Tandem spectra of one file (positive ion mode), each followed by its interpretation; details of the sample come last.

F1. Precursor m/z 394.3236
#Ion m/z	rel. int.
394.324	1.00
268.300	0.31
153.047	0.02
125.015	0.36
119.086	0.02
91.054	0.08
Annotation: Ion formula C25H45ClN+; adduct and structure open. Likely class: Benzene and substituted derivatives. It comes off at 11.5 min.
Annotated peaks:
- 91.054 C7H7+
- 119.086 C9H11+
- 125.015 C7H6Cl+
- 153.047 C9H10Cl+
- 268.300 C18H38N+
- 394.324 precursor

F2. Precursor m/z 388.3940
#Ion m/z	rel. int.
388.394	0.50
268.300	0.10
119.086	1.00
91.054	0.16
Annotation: Ion formula C27H50N+; adduct and structure open. Likely class: Benzene and substituted derivatives. It comes off at 11.5 min.
Annotated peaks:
- 91.054 C7H7+
- 119.086 C9H11+
- 268.300 C18H38N+
- 388.394 precursor

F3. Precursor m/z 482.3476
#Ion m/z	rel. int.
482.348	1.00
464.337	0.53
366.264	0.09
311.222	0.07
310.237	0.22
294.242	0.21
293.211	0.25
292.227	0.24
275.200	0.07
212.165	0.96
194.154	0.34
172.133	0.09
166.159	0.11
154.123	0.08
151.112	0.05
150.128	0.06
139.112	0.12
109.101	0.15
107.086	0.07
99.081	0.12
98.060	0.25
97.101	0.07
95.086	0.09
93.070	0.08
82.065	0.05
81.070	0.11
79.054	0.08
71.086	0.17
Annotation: C27H48NO6+ fits the precursor and fragments; [M+H]+ of C27H47NO6. Structure not assigned. It comes off at 11.6 min.
Annotated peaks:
- 71.086 C5H11+
- 79.054 C6H7+
- 81.070 C6H9+
- 82.065 C5H8N+
- 93.070 C7H9+
- 95.086 C7H11+
- 97.101 C7H13+
- 98.060 C5H8NO+
- 99.081 C6H11O+
- 107.086 C8H11+
- 109.101 C8H13+
- 139.112 C9H15O+
- 150.128 C10H16N+
- 151.112 C10H15O+
- 154.123 C9H16NO+
- 166.159 C11H20N+
- 172.133 C9H18NO2+
- 194.154 C12H20NO+
- 212.165 C12H22NO2+
- 275.200 C18H27O2+
- 292.227 C18H30NO2+
- 293.211 C18H29O3+
- 294.242 C18H32NO2+
- 310.237 C18H32NO3+
- 311.222 C18H31O4+
- 366.264 C21H36NO4+
- 464.337 C27H46NO5+ (H2O lost)
- 482.348 precursor

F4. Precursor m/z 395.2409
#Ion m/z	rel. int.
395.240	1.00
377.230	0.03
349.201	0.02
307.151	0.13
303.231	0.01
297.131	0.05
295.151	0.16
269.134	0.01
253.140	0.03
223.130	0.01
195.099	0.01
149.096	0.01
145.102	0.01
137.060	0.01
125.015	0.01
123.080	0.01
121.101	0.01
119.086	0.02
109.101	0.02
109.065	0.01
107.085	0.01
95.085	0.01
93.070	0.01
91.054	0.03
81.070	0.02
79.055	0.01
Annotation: Ion C20H36NaO6+, likely [M+Na]+ of C20H36O6; structure open. It comes off at 11.7 min.
Annotated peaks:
- 79.055 C6H7+
- 81.070 C6H9+
- 91.054 C7H7+
- 93.070 C7H9+
- 95.085 C7H11+
- 107.085 C8H11+
- 109.065 C7H9O+
- 109.101 C8H13+
- 119.086 C9H11+
- 121.101 C9H13+
- 123.080 C8H11O+
- 137.060 C8H9O2+
- 145.102 C11H13+
- 149.096 C10H13O+
- 195.099 C9H16NaO3+
- 223.130 C11H20NaO3+
- 253.140 C12H22NaO4+
- 295.151 C14H24NaO5+
- 297.131 C13H22NaO6+ (C7H14 lost)
- 307.151 C15H24NaO5+ (C5H12O lost)
- 377.230 C20H34NaO5+ (H2O lost)
- 395.240 precursor

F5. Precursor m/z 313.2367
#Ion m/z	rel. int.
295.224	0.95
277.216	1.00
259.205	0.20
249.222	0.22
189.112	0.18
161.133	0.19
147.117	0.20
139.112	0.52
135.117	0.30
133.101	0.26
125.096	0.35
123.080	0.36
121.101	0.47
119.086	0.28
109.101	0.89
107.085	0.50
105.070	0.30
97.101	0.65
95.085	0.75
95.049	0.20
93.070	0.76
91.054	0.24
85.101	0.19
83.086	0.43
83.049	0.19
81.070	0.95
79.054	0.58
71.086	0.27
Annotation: Ion formula C18H33O4+; adduct and structure open. It comes off at 11.8 min.
Annotated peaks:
- 71.086 C5H11+
- 79.054 C6H7+
- 81.070 C6H9+
- 83.049 C5H7O+
- 83.086 C6H11+
- 85.101 C6H13+
- 91.054 C7H7+
- 93.070 C7H9+
- 95.049 C6H7O+
- 95.085 C7H11+
- 97.101 C7H13+
- 105.070 C8H9+
- 107.085 C8H11+
- 109.101 C8H13+
- 119.086 C9H11+
- 121.101 C9H13+
- 123.080 C8H11O+
- 125.096 C8H13O+
- 133.101 C10H13+
- 135.117 C10H15+
- 139.112 C9H15O+
- 147.117 C11H15+
- 161.133 C12H17+
- 189.112 C9H17O4+
- 249.222 C17H29O+ (CH2O2 + H2O lost)
- 259.205 C18H27O+ (3 H2O lost)
- 277.216 C18H29O2+ (2 H2O lost)

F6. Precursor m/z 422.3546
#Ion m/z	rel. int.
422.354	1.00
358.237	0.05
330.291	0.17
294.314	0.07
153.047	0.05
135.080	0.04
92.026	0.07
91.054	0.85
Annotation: Ion formula C27H49ClN+; adduct and structure open. It comes off at 11.9 min.
Annotated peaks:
- 91.054 C7H7+
- 92.026 C3H7ClN+
- 153.047 C9H10Cl+
- 330.291 C20H41ClN+ (C7H8 lost)
- 422.354 precursor

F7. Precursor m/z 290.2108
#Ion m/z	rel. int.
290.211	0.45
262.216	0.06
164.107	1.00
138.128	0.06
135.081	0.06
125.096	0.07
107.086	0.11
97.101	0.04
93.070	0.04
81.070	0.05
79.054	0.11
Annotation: Ion formula C18H28NO2+; adduct and structure open. It comes off at 12.0 min.
Annotated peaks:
- 79.054 C6H7+
- 81.070 C6H9+
- 93.070 C7H9+
- 97.101 C7H13+
- 107.086 C8H11+
- 125.096 C8H13O+
- 135.081 C9H11O+
- 138.128 C9H16N+
- 164.107 C10H14NO+
- 262.216 C17H28NO+ (CO lost)
- 290.211 precursor

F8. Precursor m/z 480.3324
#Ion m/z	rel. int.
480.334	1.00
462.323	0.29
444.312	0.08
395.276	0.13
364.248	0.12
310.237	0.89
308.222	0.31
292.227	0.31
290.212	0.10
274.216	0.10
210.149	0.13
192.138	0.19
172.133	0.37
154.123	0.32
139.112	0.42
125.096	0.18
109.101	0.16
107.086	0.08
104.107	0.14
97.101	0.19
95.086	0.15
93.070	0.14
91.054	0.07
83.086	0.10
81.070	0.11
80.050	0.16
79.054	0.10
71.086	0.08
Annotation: Tentative composition C27H46NO6+. It comes off at 12.2 min.
Annotated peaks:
- 71.086 C5H11+
- 79.054 C6H7+
- 80.050 C5H6N+
- 81.070 C6H9+
- 83.086 C6H11+
- 91.054 C7H7+
- 93.070 C7H9+
- 95.086 C7H11+
- 97.101 C7H13+
- 104.107 C5H14NO+
- 107.086 C8H11+
- 109.101 C8H13+
- 125.096 C8H13O+
- 139.112 C9H15O+
- 154.123 C9H16NO+
- 172.133 C9H18NO2+
- 192.138 C12H18NO+
- 210.149 C12H20NO2+
- 274.216 C18H28NO+
- 290.212 C18H28NO2+
- 292.227 C18H30NO2+
- 308.222 C18H30NO3+
- 310.237 C18H32NO3+
- 364.248 C21H34NO4+
- 444.312 C27H42NO4+ (2 H2O lost)
- 462.323 C27H44NO5+ (H2O lost)
- 480.334 precursor

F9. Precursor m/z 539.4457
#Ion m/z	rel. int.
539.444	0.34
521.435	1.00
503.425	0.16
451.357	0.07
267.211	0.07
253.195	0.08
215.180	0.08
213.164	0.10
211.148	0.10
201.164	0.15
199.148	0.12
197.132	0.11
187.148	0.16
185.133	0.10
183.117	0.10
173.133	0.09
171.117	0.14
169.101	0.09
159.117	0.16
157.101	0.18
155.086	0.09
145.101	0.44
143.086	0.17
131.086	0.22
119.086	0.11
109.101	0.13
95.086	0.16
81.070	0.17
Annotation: Tentative composition C36H59O3+. It comes off at 12.3 min.
Annotated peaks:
- 81.070 C6H9+
- 95.086 C7H11+
- 109.101 C8H13+
- 119.086 C9H11+
- 131.086 C10H11+
- 143.086 C11H11+
- 145.101 C11H13+
- 155.086 C12H11+
- 157.101 C12H13+
- 159.117 C12H15+
- 169.101 C13H13+
- 171.117 C13H15+
- 173.133 C13H17+
- 183.117 C14H15+
- 185.133 C14H17+
- 187.148 C14H19+
- 197.132 C15H17+
- 199.148 C15H19+
- 201.164 C15H21+
- 211.148 C16H19+
- 213.164 C16H21+
- 215.180 C16H23+
- 253.195 C19H25+
- 267.211 C20H27+
- 451.357 C31H47O2+ (C5H12O lost)
- 503.425 C36H55O+ (2 H2O lost)
- 521.435 C36H57O2+ (H2O lost)
- 539.444 precursor

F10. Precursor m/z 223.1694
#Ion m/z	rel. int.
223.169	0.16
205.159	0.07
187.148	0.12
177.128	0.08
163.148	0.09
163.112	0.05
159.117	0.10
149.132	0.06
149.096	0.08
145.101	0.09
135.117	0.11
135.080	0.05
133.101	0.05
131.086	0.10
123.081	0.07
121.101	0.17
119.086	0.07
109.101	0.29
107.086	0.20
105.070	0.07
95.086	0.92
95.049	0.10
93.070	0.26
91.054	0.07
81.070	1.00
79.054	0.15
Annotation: Level 3: related to FA 20:3, with -C6H12 (-84.0939 Da). (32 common, 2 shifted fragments) So [M+H]+ of C14H22O2. Suggests C6H12 fewer (shorter chain). The formula is firmer than the structure. It comes off at 12.3 min.
Annotated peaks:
- 79.054 C6H7+
- 81.070 C6H9+
- 91.054 C7H7+
- 93.070 C7H9+
- 95.049 C6H7O+
- 95.086 C7H11+
- 105.070 C8H9+
- 107.086 C8H11+
- 109.101 C8H13+
- 119.086 C9H11+
- 121.101 C9H13+
- 123.081 C8H11O+
- 133.101 C10H13+ (C4H10O2 lost)
- 135.117 C10H15+ (C4H8O2 lost)
- 145.101 C11H13+ (C3H10O2 lost)
- 149.096 C10H13O+ (C4H10O lost)
- 149.132 C11H17+ (C3H6O2 lost)
- 159.117 C12H15+ (C2H8O2 lost)
- 163.112 C11H15O+ (C3H8O lost)
- 163.148 C12H19+ (C2H4O2 lost)
- 177.128 C12H17O+ (C2H6O lost)
- 187.148 C14H19+ (2 H2O lost)
- 205.159 C14H21O+ (H2O lost)
- 223.169 precursor

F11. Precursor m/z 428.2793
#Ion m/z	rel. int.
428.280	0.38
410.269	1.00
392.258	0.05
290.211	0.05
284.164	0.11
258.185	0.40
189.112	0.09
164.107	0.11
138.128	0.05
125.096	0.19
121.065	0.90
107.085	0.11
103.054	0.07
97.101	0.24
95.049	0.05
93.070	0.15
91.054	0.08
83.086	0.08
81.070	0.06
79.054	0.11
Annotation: Ion formula C26H38NO4+; adduct and structure open. It comes off at 12.7 min.
Annotated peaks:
- 79.054 C6H7+
- 81.070 C6H9+
- 83.086 C6H11+
- 91.054 C7H7+
- 93.070 C7H9+
- 95.049 C6H7O+
- 97.101 C7H13+
- 103.054 C8H7+
- 107.085 C8H11+
- 121.065 C8H9O+
- 125.096 C8H13O+
- 138.128 C9H16N+
- 164.107 C10H14NO+
- 189.112 C9H17O4+
- 258.185 C17H24NO+
- 284.164 C18H22NO2+
- 290.211 C18H28NO2+
- 392.258 C26H34NO2+ (2 H2O lost)
- 410.269 C26H36NO3+ (H2O lost)
- 428.280 precursor

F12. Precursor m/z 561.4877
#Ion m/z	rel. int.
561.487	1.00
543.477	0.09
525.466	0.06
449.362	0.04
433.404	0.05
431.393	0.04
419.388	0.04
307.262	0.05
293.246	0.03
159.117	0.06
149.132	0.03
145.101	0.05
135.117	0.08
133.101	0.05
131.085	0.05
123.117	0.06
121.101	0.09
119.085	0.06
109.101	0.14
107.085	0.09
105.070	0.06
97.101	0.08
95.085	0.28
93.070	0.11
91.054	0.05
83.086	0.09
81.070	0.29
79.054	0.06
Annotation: Ion formula C36H65O4+; adduct and structure open. Likely class: Fatty Acyls. It comes off at 12.8 min.
Annotated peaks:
- 79.054 C6H7+
- 81.070 C6H9+
- 83.086 C6H11+
- 91.054 C7H7+
- 93.070 C7H9+
- 95.085 C7H11+
- 97.101 C7H13+
- 105.070 C8H9+
- 107.085 C8H11+
- 109.101 C8H13+
- 119.085 C9H11+
- 121.101 C9H13+
- 123.117 C9H15+
- 131.085 C10H11+
- 133.101 C10H13+
- 135.117 C10H15+
- 145.101 C11H13+
- 149.132 C11H17+
- 159.117 C12H15+
- 293.246 C19H33O2+
- 307.262 C20H35O2+
- 419.388 C28H51O2+
- 433.404 C29H53O2+
- 449.362 C28H49O4+
- 525.466 C36H61O2+ (2 H2O lost)
- 543.477 C36H63O3+ (H2O lost)
- 561.487 precursor

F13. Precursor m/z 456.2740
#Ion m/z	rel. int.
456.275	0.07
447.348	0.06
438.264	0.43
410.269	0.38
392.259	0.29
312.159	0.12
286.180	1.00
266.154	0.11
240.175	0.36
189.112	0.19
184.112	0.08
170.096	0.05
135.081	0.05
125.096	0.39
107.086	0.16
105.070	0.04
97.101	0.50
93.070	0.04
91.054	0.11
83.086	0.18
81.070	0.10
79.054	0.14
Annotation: Ion formula C27H38NO5+; adduct and structure open. It comes off at 12.8 min.
Annotated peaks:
- 79.054 C6H7+
- 81.070 C6H9+
- 83.086 C6H11+
- 91.054 C7H7+
- 93.070 C7H9+
- 97.101 C7H13+
- 105.070 C8H9+
- 107.086 C8H11+
- 125.096 C8H13O+
- 135.081 C9H11O+
- 170.096 C12H12N+
- 184.112 C13H14N+
- 189.112 C9H17O4+
- 240.175 C17H22N+
- 266.154 C18H20NO+
- 286.180 C18H24NO2+
- 312.159 C19H22NO3+
- 392.259 C26H34NO2+ (CH2O2 + H2O lost)
- 410.269 C26H36NO3+ (CH2O2 lost)
- 438.264 C27H36NO4+ (H2O lost)
- 456.275 precursor

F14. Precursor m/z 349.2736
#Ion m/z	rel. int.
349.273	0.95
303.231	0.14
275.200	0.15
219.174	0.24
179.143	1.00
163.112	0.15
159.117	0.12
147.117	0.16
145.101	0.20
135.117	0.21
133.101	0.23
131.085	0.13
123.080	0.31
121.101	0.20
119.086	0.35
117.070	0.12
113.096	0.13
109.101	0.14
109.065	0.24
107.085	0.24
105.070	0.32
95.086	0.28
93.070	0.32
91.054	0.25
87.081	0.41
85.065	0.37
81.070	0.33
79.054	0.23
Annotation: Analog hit: FA 18:4 ethyl ester | [M+H]+ | delta +44.0262 | +C2H4O. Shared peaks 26, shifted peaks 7. So [M+H]+ of C22H36O3. Treat the relationship as a lead only. It comes off at 13.0 min.
Annotated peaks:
- 79.054 C6H7+
- 81.070 C6H9+
- 85.065 C5H9O+
- 91.054 C7H7+
- 93.070 C7H9+
- 95.086 C7H11+
- 105.070 C8H9+
- 107.085 C8H11+
- 109.101 C8H13+
- 113.096 C7H13O+
- 117.070 C9H9+
- 119.086 C9H11+
- 121.101 C9H13+
- 123.080 C8H11O+
- 131.085 C10H11+
- 133.101 C10H13+
- 135.117 C10H15+
- 145.101 C11H13+
- 147.117 C11H15+
- 159.117 C12H15+
- 163.112 C11H15O+
- 179.143 C12H19O+
- 219.174 C15H23O+
- 303.231 C20H31O2+ (C2H6O lost)
- 349.273 precursor

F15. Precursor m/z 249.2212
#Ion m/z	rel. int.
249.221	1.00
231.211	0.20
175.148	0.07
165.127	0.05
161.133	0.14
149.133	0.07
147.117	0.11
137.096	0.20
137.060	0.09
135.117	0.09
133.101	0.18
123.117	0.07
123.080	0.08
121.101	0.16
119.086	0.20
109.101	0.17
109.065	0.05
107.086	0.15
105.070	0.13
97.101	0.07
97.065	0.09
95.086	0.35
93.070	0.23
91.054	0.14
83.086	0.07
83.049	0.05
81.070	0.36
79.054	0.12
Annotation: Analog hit: FA 16:1 | [M+H-H2O]+ | delta +12.0000 | +C. (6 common, 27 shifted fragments) That gives C17H29O+. The scaffold is a hypothesis. It comes off at 13.1 min.
Annotated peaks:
- 79.054 C6H7+
- 81.070 C6H9+
- 83.049 C5H7O+
- 83.086 C6H11+
- 91.054 C7H7+
- 93.070 C7H9+
- 95.086 C7H11+
- 97.065 C6H9O+
- 97.101 C7H13+
- 105.070 C8H9+
- 107.086 C8H11+
- 109.065 C7H9O+
- 109.101 C8H13+
- 119.086 C9H11+
- 121.101 C9H13+
- 123.080 C8H11O+
- 123.117 C9H15+
- 133.101 C10H13+
- 135.117 C10H15+
- 137.096 C9H13O+
- 147.117 C11H15+
- 149.133 C11H17+
- 161.133 C12H17+ (C5H12O lost)
- 165.127 C11H17O+ (C6H12 lost)
- 175.148 C13H19+ (C4H10O lost)
- 231.211 C17H27+ (H2O lost)
- 249.221 precursor

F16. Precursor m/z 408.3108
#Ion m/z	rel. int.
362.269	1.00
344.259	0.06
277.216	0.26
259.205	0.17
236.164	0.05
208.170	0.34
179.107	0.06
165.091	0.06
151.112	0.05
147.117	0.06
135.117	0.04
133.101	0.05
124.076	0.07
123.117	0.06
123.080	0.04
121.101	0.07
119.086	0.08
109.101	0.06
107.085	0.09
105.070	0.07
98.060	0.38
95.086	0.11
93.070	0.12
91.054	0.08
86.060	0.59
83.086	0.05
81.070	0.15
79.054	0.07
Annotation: Ion formula C24H42NO4+; adduct and structure open. It comes off at 13.2 min.
Annotated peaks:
- 79.054 C6H7+
- 81.070 C6H9+
- 83.086 C6H11+
- 86.060 C4H8NO+
- 91.054 C7H7+
- 93.070 C7H9+
- 95.086 C7H11+
- 98.060 C5H8NO+
- 105.070 C8H9+
- 107.085 C8H11+
- 109.101 C8H13+
- 119.086 C9H11+
- 121.101 C9H13+
- 123.080 C8H11O+
- 123.117 C9H15+
- 124.076 C7H10NO+
- 133.101 C10H13+
- 135.117 C10H15+
- 147.117 C11H15+
- 151.112 C10H15O+
- 165.091 C10H13O2+
- 179.107 C11H15O2+
- 208.170 C13H22NO+
- 236.164 C14H22NO2+
- 259.205 C18H27O+
- 277.216 C18H29O2+
- 344.259 C22H34NO2+ (C2H8O2 lost)
- 362.269 C22H36NO3+ (C2H6O lost)

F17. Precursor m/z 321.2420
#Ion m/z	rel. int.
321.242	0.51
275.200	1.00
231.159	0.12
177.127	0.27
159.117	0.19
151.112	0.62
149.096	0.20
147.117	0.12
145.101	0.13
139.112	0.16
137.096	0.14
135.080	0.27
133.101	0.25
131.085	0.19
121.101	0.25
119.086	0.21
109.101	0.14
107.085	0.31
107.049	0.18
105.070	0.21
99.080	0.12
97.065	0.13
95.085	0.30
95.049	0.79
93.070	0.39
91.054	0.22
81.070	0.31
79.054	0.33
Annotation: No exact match. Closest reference: 8-[3-oxo-2-[(E)-pent-2-enyl]cyclopenten-1-yl]octanoic acid, CCC=CCC1=C(CCCCCCCC(=O)O)CCC1=O ([M+H]+ 293.2111), shifted by +28.0313 (+C2H4). (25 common, 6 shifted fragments) So [M+H]+ of C20H32O3. The formula is firmer than the structure. It comes off at 13.6 min.
Annotated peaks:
- 79.054 C6H7+
- 81.070 C6H9+
- 91.054 C7H7+
- 93.070 C7H9+
- 95.049 C6H7O+
- 95.085 C7H11+
- 97.065 C6H9O+
- 105.070 C8H9+
- 107.049 C7H7O+
- 107.085 C8H11+
- 109.101 C8H13+
- 119.086 C9H11+
- 121.101 C9H13+
- 131.085 C10H11+
- 133.101 C10H13+
- 135.080 C9H11O+
- 137.096 C9H13O+
- 145.101 C11H13+
- 147.117 C11H15+
- 149.096 C10H13O+
- 151.112 C10H15O+
- 159.117 C12H15+
- 177.127 C12H17O+
- 275.200 C18H27O2+ (C2H6O lost)
- 321.242 precursor

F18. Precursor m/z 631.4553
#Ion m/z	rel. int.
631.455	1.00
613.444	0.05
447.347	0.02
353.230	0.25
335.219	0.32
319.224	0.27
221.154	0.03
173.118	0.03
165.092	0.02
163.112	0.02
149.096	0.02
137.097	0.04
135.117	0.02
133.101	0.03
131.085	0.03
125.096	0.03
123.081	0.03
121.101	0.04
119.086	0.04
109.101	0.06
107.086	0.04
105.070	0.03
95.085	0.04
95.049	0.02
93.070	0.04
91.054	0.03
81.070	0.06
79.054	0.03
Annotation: Ion C36H64NaO7+, likely [M+Na]+ of C36H64O7; structure open. It comes off at 13.9 min.
Annotated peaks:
- 79.054 C6H7+
- 81.070 C6H9+
- 91.054 C7H7+
- 93.070 C7H9+
- 95.049 C6H7O+
- 95.085 C7H11+
- 105.070 C8H9+
- 107.086 C8H11+
- 109.101 C8H13+
- 119.086 C9H11+
- 121.101 C9H13+
- 123.081 C8H11O+
- 125.096 C8H13O+
- 131.085 C10H11+
- 133.101 C10H13+
- 135.117 C10H15+
- 137.097 C9H13O+
- 149.096 C10H13O+
- 163.112 C11H15O+
- 165.092 C10H13O2+
- 173.118 C9H17O3+
- 221.154 C14H21O2+
- 319.224 C18H32NaO3+
- 335.219 C18H32NaO4+
- 353.230 C18H34NaO5+
- 447.347 C28H47O4+
- 613.444 C36H62NaO6+ (H2O lost)
- 631.455 precursor

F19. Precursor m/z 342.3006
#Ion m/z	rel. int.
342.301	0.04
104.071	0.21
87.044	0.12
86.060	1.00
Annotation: Level 2: GABA-C16:0 | C20H39NO3 | [M+H]+ | CCCCCCCCCCCCCCCC(=O)NCCCC(=O)O The isomer N-Stearoylglycine fits about as well. It comes off at 13.9 min.
Annotated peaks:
- 86.060 C4H8NO+
- 87.044 C4H7O2+
- 104.071 C4H10NO2+
- 342.301 precursor

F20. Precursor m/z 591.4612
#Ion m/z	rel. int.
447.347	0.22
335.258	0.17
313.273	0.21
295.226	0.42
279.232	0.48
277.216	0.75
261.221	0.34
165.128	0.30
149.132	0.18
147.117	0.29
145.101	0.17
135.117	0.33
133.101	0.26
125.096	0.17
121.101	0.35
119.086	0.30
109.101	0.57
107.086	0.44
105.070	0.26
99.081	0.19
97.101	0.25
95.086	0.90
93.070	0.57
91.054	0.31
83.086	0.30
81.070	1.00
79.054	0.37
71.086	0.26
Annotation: Ion formula C36H63O6+; adduct and structure open. It comes off at 14.0 min.
Annotated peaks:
- 71.086 C5H11+
- 79.054 C6H7+
- 81.070 C6H9+
- 83.086 C6H11+
- 91.054 C7H7+
- 93.070 C7H9+
- 95.086 C7H11+
- 97.101 C7H13+
- 99.081 C6H11O+
- 105.070 C8H9+
- 107.086 C8H11+
- 109.101 C8H13+
- 119.086 C9H11+
- 121.101 C9H13+
- 125.096 C8H13O+
- 133.101 C10H13+
- 135.117 C10H15+
- 145.101 C11H13+
- 147.117 C11H15+
- 149.132 C11H17+
- 165.128 C11H17O+
- 261.221 C18H29O+
- 277.216 C18H29O2+
- 279.232 C18H31O2+
- 295.226 C18H31O3+
- 313.273 C19H37O3+
- 335.258 C21H35O3+
- 447.347 C28H47O4+

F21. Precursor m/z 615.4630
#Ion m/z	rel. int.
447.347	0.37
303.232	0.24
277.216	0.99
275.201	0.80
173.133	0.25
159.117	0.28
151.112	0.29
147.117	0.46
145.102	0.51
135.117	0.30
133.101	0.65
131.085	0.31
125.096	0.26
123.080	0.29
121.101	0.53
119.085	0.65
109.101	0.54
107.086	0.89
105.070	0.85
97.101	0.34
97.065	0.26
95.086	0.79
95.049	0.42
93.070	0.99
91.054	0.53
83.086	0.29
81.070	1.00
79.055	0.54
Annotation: Level 4: C38H62O6 | [M+H]+. It comes off at 14.2 min.
Annotated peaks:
- 79.055 C6H7+
- 81.070 C6H9+
- 83.086 C6H11+
- 91.054 C7H7+
- 93.070 C7H9+
- 95.049 C6H7O+
- 95.086 C7H11+
- 97.065 C6H9O+
- 97.101 C7H13+
- 105.070 C8H9+
- 107.086 C8H11+
- 109.101 C8H13+
- 119.085 C9H11+
- 121.101 C9H13+
- 123.080 C8H11O+
- 125.096 C8H13O+
- 131.085 C10H11+
- 133.101 C10H13+
- 135.117 C10H15+
- 145.102 C11H13+
- 147.117 C11H15+
- 151.112 C10H15O+
- 159.117 C12H15+
- 173.133 C13H17+
- 275.201 C18H27O2+
- 277.216 C18H29O2+
- 303.232 C20H31O2+
- 447.347 C28H47O4+

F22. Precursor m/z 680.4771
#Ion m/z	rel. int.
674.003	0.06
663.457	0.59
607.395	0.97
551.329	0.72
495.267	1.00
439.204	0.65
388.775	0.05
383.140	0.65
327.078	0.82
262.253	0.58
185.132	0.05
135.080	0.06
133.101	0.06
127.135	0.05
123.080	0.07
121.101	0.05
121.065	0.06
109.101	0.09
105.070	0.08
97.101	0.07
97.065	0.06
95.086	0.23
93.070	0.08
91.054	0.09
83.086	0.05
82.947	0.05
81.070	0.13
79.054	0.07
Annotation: Ion formula C42H67NO4P+; adduct and structure open. Likely class: Organic phosphoric acids and derivatives. It comes off at 14.5 min.
Annotated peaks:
- 79.054 C6H7+
- 81.070 C6H9+
- 83.086 C6H11+
- 91.054 C7H7+
- 93.070 C7H9+
- 95.086 C7H11+
- 97.065 C6H9O+
- 97.101 C7H13+
- 105.070 C8H9+
- 109.101 C8H13+
- 121.065 C8H9O+
- 121.101 C9H13+
- 123.080 C8H11O+
- 133.101 C10H13+
- 135.080 C9H11O+
- 185.132 C14H17+
- 262.253 C18H32N+
- 327.078 C18H16O4P+
- 383.140 C22H24O4P+
- 439.204 C26H32O4P+
- 495.267 C30H40O4P+
- 551.329 C34H48O4P+
- 663.457 C42H64O4P+ (NH3 lost)

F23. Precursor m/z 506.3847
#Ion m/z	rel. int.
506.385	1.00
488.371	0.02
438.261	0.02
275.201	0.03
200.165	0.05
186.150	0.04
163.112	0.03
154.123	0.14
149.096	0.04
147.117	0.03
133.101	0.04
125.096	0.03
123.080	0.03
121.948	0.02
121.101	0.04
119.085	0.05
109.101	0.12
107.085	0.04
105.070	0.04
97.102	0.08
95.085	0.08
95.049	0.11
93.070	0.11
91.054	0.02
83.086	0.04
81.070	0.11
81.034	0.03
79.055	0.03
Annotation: Ion formula C30H52NO5+; adduct and structure open. It comes off at 14.5 min.
Annotated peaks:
- 79.055 C6H7+
- 81.034 C5H5O+
- 81.070 C6H9+
- 83.086 C6H11+
- 91.054 C7H7+
- 93.070 C7H9+
- 95.049 C6H7O+
- 95.085 C7H11+
- 97.102 C7H13+
- 105.070 C8H9+
- 107.085 C8H11+
- 109.101 C8H13+
- 119.085 C9H11+
- 121.101 C9H13+
- 123.080 C8H11O+
- 125.096 C8H13O+
- 133.101 C10H13+
- 147.117 C11H15+
- 149.096 C10H13O+
- 154.123 C9H16NO+
- 163.112 C11H15O+
- 186.150 C10H20NO2+
- 200.165 C11H22NO2+
- 275.201 C18H27O2+
- 506.385 precursor

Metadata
Organism: Solanum lycopersicum
Acquired on: Q Exactive
Preparation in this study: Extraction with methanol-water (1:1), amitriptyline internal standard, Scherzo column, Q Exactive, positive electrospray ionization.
Material: Seedling
Method: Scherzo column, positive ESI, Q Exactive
Time: 24h
Extract: methanol-water (1:1)
Title: Tomato Endophyte Positive Mode
Accession: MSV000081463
